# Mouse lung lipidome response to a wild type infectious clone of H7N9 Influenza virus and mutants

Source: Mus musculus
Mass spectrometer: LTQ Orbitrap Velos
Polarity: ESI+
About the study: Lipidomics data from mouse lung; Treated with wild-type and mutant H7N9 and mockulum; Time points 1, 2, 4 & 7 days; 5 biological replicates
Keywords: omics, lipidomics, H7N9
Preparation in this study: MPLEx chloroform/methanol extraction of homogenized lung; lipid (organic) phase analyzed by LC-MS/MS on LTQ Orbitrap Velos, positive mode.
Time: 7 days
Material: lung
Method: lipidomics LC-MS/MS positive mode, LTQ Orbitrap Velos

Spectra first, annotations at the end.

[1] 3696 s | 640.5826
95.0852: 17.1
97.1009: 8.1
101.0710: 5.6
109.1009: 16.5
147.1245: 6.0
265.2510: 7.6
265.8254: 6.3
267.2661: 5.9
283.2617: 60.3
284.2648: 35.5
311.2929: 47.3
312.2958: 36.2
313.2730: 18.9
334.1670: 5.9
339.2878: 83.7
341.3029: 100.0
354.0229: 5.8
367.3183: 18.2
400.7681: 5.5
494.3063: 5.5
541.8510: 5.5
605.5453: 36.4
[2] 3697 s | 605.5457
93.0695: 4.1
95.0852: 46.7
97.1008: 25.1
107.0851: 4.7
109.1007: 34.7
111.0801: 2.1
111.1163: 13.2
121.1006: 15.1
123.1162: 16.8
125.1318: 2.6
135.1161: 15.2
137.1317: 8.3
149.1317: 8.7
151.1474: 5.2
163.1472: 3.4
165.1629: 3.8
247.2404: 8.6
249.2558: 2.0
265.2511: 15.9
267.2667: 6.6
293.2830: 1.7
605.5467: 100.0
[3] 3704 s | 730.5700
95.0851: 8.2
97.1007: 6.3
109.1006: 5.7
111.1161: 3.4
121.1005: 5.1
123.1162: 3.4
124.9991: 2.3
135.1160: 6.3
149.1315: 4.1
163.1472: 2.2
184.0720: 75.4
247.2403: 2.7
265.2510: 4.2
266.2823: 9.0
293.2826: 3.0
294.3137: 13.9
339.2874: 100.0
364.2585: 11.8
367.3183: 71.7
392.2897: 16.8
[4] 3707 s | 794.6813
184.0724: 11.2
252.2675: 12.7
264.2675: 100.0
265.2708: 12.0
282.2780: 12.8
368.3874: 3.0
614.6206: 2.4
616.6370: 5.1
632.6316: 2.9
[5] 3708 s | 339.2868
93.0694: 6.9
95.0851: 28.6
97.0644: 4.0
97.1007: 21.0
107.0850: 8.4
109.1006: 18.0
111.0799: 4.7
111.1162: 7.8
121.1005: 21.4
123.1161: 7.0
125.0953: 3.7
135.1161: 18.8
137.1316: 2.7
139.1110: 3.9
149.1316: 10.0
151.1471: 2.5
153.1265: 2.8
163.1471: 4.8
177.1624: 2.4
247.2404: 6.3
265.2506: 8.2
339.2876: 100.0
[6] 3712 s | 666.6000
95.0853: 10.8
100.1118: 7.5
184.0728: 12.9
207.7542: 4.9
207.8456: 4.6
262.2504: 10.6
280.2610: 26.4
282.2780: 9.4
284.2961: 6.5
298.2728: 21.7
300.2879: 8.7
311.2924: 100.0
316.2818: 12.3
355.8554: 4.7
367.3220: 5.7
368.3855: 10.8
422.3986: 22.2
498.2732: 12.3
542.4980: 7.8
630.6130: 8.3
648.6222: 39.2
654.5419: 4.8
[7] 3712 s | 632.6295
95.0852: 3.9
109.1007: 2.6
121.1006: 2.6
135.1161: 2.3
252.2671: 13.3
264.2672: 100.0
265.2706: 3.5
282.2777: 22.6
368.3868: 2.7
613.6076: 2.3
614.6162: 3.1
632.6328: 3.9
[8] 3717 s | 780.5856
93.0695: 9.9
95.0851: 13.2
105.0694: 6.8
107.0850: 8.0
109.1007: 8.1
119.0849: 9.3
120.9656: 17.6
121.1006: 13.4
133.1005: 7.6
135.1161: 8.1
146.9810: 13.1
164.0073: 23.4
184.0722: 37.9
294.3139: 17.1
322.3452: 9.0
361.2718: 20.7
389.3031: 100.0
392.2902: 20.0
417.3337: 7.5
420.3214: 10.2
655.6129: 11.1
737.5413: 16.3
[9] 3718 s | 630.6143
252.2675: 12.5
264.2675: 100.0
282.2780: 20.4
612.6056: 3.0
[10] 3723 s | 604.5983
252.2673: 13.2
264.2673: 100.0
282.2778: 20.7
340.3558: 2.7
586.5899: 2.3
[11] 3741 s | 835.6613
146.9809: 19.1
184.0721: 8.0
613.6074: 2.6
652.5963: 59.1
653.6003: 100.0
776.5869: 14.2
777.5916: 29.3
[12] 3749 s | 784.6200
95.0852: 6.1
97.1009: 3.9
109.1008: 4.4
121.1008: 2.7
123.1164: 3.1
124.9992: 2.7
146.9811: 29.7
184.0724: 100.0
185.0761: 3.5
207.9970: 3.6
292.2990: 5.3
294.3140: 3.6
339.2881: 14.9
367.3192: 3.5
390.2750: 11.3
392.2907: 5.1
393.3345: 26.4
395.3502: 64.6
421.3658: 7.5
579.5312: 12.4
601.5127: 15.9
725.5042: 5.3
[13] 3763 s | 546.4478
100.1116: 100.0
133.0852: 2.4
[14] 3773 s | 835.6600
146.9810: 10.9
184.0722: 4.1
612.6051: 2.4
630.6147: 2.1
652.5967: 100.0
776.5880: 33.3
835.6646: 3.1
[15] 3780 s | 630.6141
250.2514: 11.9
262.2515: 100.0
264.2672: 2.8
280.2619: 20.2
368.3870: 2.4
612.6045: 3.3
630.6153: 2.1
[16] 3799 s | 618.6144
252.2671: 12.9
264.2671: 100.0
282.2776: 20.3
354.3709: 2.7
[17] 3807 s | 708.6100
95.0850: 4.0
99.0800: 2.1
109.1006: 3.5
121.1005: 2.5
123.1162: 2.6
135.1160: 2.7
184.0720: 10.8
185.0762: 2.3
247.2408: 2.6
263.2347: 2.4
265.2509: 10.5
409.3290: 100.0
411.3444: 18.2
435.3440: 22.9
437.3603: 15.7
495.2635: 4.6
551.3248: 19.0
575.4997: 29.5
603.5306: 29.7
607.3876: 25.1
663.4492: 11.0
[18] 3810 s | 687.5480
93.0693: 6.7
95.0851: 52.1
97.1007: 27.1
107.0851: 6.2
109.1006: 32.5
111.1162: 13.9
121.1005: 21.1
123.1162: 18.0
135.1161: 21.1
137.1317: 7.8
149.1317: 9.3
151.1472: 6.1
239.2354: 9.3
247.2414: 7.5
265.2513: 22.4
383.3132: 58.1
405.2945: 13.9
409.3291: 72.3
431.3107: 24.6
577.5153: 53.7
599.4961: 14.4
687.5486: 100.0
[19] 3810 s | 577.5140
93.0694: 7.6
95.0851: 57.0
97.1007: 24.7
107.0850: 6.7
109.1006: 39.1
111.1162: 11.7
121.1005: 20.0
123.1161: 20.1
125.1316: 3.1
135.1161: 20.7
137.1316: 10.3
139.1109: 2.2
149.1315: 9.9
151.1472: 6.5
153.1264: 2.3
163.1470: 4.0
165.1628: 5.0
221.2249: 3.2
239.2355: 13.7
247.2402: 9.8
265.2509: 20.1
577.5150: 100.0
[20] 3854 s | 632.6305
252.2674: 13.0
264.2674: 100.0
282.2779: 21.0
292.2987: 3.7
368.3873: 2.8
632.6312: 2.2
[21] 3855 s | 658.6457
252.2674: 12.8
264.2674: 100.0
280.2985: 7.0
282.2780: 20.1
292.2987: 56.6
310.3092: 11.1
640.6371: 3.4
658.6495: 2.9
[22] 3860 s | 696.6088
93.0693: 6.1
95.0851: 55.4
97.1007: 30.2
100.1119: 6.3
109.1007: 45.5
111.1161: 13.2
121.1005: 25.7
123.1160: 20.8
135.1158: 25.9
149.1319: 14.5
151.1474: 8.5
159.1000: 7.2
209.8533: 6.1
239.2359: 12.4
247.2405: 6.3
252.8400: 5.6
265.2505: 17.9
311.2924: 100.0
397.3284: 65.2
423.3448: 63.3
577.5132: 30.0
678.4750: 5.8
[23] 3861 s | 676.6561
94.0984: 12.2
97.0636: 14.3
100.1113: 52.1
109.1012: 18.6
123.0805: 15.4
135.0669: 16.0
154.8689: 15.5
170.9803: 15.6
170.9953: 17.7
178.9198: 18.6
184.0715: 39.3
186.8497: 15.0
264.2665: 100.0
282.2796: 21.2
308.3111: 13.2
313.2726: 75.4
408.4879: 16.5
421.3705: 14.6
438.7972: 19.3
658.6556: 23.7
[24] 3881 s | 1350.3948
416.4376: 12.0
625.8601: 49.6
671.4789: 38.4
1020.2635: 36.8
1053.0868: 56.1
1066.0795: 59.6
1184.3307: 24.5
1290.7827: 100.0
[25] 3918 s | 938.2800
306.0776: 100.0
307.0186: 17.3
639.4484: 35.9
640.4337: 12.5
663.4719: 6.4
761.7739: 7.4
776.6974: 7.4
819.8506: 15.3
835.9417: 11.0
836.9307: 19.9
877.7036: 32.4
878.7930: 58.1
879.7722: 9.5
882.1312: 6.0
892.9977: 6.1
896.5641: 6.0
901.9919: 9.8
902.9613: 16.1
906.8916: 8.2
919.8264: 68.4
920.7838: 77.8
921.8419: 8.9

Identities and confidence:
1 (640.5826): Level 3: DG 18:0_18:1 | C39H74O5 | [M+NH4]+.
Fragment ions: 95.0852 = C7H11+; 97.1009 = C7H13+; 109.1009 = C8H13+; 265.2510 = C18H33O+; 267.2661 = C18H35O+; 283.2617 = C18H35O2+; 311.2929 = C20H39O2+; 313.2730 = C19H37O3+; 339.2878 = C21H39O3+; 341.3029 = C21H41O3+; 367.3183 = C23H43O3+; 605.5453 = C39H73O4+
2 (605.5457): The ion is C39H73O4+. Likely class: Glycerolipids.
Fragment ions: 93.0695 = C7H9+; 95.0852 = C7H11+; 97.1008 = C7H13+; 107.0851 = C8H11+; 109.1007 = C8H13+; 111.0801 = C7H11O+; 111.1163 = C8H15+; 121.1006 = C9H13+; 123.1162 = C9H15+; 125.1318 = C9H17+; 135.1161 = C10H15+; 137.1317 = C10H17+; 149.1317 = C11H17+; 151.1474 = C11H19+; 163.1472 = C12H19+; 165.1629 = C12H21+; 247.2404 = C18H31+; 249.2558 = C18H33+; 265.2511 = C18H33O+; 267.2667 = C18H35O+; 605.5467 = C39H73O4+ (precursor)
3 (730.5700): The ion is C41H81NO7P+. Likely class: Glycerophospholipids.
Fragment ions: 95.0851 = C7H11+; 97.1007 = C7H13+; 109.1006 = C8H13+; 121.1005 = C9H13+; 135.1160 = C10H15+; 149.1315 = C11H17+; 184.0720 = C5H15NO4P+; 265.2510 = C18H33O+; 266.2823 = C18H36N+; 294.3137 = C20H40N+; 339.2874 = C21H39O3+; 364.2585 = C18H39NO4P+; 367.3183 = C23H43O3+; 392.2897 = C20H43NO4P+
4 (794.6813): Ion C48H92NO7+, likely [M+H-H2O]+ of C48H93NO8; structure open. Likely class: Sphingolipids.
Fragment ions: 184.0724 = C9H12O4+•; 252.2675 = C17H34N+; 264.2675 = C18H34N+; 282.2780 = C18H36NO+; 616.6370 = C42H82NO+
5 (339.2868): The ion is C21H39O3+. May be an in-source fragment.
Fragment ions: 93.0694 = C7H9+; 95.0851 = C7H11+; 97.0644 = C6H9O+; 97.1007 = C7H13+; 107.0850 = C8H11+; 109.1006 = C8H13+; 111.0799 = C7H11O+; 111.1162 = C8H15+; 121.1005 = C9H13+; 123.1161 = C9H15+; 125.0953 = C8H13O+; 135.1161 = C10H15+; 137.1316 = C10H17+; 139.1110 = C9H15O+; 149.1316 = C11H17+; 151.1471 = C11H19+; 153.1265 = C10H17O+; 163.1471 = C12H19+; 177.1624 = C13H21+; 247.2404 = C18H31+; 265.2506 = C18H33O+; 339.2876 = C21H39O3+ (precursor)
6 (666.6000): The ion is C41H80NO5+. Likely class: Glycerolipids.
Fragment ions: 95.0853 = C7H11+; 184.0728 = C9H12O4+•; 262.2504 = C18H32N+; 280.2610 = C18H34NO+; 282.2780 = C18H36NO+; 298.2728 = C18H36NO2+; 300.2879 = C18H38NO2+; 311.2924 = C20H39O2+; 316.2818 = C18H38NO3+; 368.3855 = C24H50NO+; 422.3986 = C27H52NO2+
7 (632.6295): ceramide; Cer 18:1;O2/24:0; C42H83NO3; [M+H-H2O]+. Double-bond positions are not determined.
Fragment ions: 252.2671 = C17H34N+; 264.2672 = C18H34N+; 282.2777 = C18H36NO+; 632.6328 = C42H82NO2+ (precursor)
8 (780.5856): The ion is C45H83NO7P+. Likely class: Glycerophospholipids.
Fragment ions: 93.0695 = C7H9+; 95.0851 = C7H11+; 105.0694 = C8H9+; 107.0850 = C8H11+; 109.1007 = C8H13+; 119.0849 = C9H11+; 121.1006 = C9H13+; 133.1005 = C10H13+; 135.1161 = C10H15+; 184.0722 = C5H15NO4P+; 294.3139 = C20H40N+; 322.3452 = C22H44N+; 361.2718 = C23H37O3+; 389.3031 = C25H41O3+; 392.2902 = C20H43NO4P+; 417.3337 = C27H45O3+; 420.3214 = C22H47NO4P+; 737.5413 = C43H78O7P+
9 (630.6143): Ion C42H80NO2+, likely [M+H-H2O]+ of C42H81NO3; structure open.
Fragment ions: 252.2675 = C17H34N+; 264.2675 = C18H34N+; 282.2780 = C18H36NO+
10 (604.5983): [M+H-H2O]+ of Cer 18:1;O2/22:0, C40H79NO3 (rule-based lipid annotation).
Fragment ions: 252.2673 = C17H34N+; 264.2673 = C18H34N+; 282.2778 = C18H36NO+
11 (835.6613): [M+Na]+ of SM 42:2;O2, C47H93N2O6P.
Fragment ions: 146.9809 = C2H5NaO4P+; 776.5869 = C44H84NNaO6P+
12 (784.6200): The ion is C45H87NO7P+. Likely class: Glycerophospholipids.
Fragment ions: 95.0852 = C7H11+; 109.1008 = C8H13+; 184.0724 = C5H15NO4P+; 292.2990 = C20H38N+; 339.2881 = C21H39O3+; 393.3345 = C25H45O3+; 395.3502 = C25H47O3+; 421.3658 = C27H49O3+; 579.5312 = C37H71O4+; 601.5127 = C39H69O4+
13 (546.4478): The ion is C34H60NO4+.
Fragment ions: 100.1116 = C6H14N+
14 (835.6600): [M+Na]+ of SM 42:2;O2, C47H93N2O6P.
Fragment ions: 146.9810 = C2H5NaO4P+; 776.5880 = C44H84NNaO6P+; 835.6646 = C47H93N2NaO6P+ (precursor)
15 (630.6141): The ion is C42H80NO2+.
Fragment ions: 250.2514 = C17H32N+; 262.2515 = C18H32N+; 280.2619 = C18H34NO+; 630.6153 = C42H80NO2+ (precursor)
16 (618.6144): [M+H-H2O]+ of Cer 18:1;O2/23:0, C41H81NO3 (rule-based lipid annotation). Double-bond positions are not determined.
Fragment ions: 252.2671 = C17H34N+; 264.2671 = C18H34N+; 282.2776 = C18H36NO+
17 (708.6100): [M+NH4]+ of TG 40:2, C43H78O6 (rule-based lipid annotation).
Fragment ions: 95.0850 = C7H11+; 265.2509 = C18H33O+; 409.3290 = C25H45O4+; 411.3444 = C25H47O4+; 435.3440 = C27H47O4+; 437.3603 = C27H49O4+; 575.4997 = C37H67O4+; 603.5306 = C39H71O4+
18 (687.5480): Ion C41H76NaO6+, likely [M+Na]+ of C41H76O6; structure open. Likely class: Glycerolipids.
Fragment ions: 93.0693 = C7H9+; 95.0851 = C7H11+; 97.1007 = C7H13+; 107.0851 = C8H11+; 109.1006 = C8H13+; 111.1162 = C8H15+; 121.1005 = C9H13+; 123.1162 = C9H15+; 135.1161 = C10H15+; 137.1317 = C10H17+; 149.1317 = C11H17+; 151.1472 = C11H19+; 239.2354 = C16H31O+; 247.2414 = C18H31+; 265.2513 = C18H33O+; 405.2945 = C23H42NaO4+; 409.3291 = C25H45O4+; 431.3107 = C25H44NaO4+; 599.4961 = C37H68NaO4+; 687.5486 = C41H76NaO6+ (precursor)
19 (577.5140): The ion is C37H69O4+.
Fragment ions: 93.0694 = C7H9+; 95.0851 = C7H11+; 97.1007 = C7H13+; 107.0850 = C8H11+; 109.1006 = C8H13+; 111.1162 = C8H15+; 121.1005 = C9H13+; 123.1161 = C9H15+; 125.1316 = C9H17+; 135.1161 = C10H15+; 137.1316 = C10H17+; 149.1315 = C11H17+; 151.1472 = C11H19+; 163.1470 = C12H19+; 165.1628 = C12H21+; 221.2249 = C16H29+; 239.2355 = C16H31O+; 247.2402 = C18H31+; 265.2509 = C18H33O+; 577.5150 = C37H69O4+ (precursor)
20 (632.6305): Level 3: Cer 18:1;O2/24:0 | C42H83NO3 | [M+H-H2O]+.
Fragment ions: 252.2674 = C17H34N+; 264.2674 = C18H34N+; 282.2779 = C18H36NO+; 632.6312 = C42H82NO2+ (precursor)
21 (658.6457): [M+H-H2O]+ of Cer 44:2;O2, C44H85NO3 (rule-based lipid annotation).
Fragment ions: 252.2674 = C17H34N+; 264.2674 = C18H34N+; 280.2985 = C19H38N+; 282.2780 = C18H36NO+; 292.2987 = C20H38N+; 310.3092 = C20H40NO+; 658.6495 = C44H84NO2+ (precursor)
22 (696.6088): The ion is C42H82NO6+. Likely class: Glycerolipids.
Fragment ions: 93.0693 = C7H9+; 95.0851 = C7H11+; 97.1007 = C7H13+; 109.1007 = C8H13+; 111.1161 = C8H15+; 121.1005 = C9H13+; 123.1160 = C9H15+; 135.1158 = C10H15+; 149.1319 = C11H17+; 151.1474 = C11H19+; 159.1000 = C8H15O3+; 239.2359 = C16H31O+; 247.2405 = C18H31+; 265.2505 = C18H33O+; 311.2924 = C20H39O2+; 397.3284 = C24H45O4+; 423.3448 = C26H47O4+; 577.5132 = C37H69O4+
23 (676.6561): Lipid: Cer 18:1;O2/26:1 (C44H85NO3, [M+H]+).
Fragment ions: 97.0636 = C6H9O+; 100.1113 = C6H14N+; 109.1012 = C8H13+; 123.0805 = C8H11O+; 135.0669 = C8H9NO+•; 264.2665 = C18H34N+; 313.2726 = C19H37O3+
24 (1350.3948): Unassigned.
25 (938.2800): No confident match or formula.
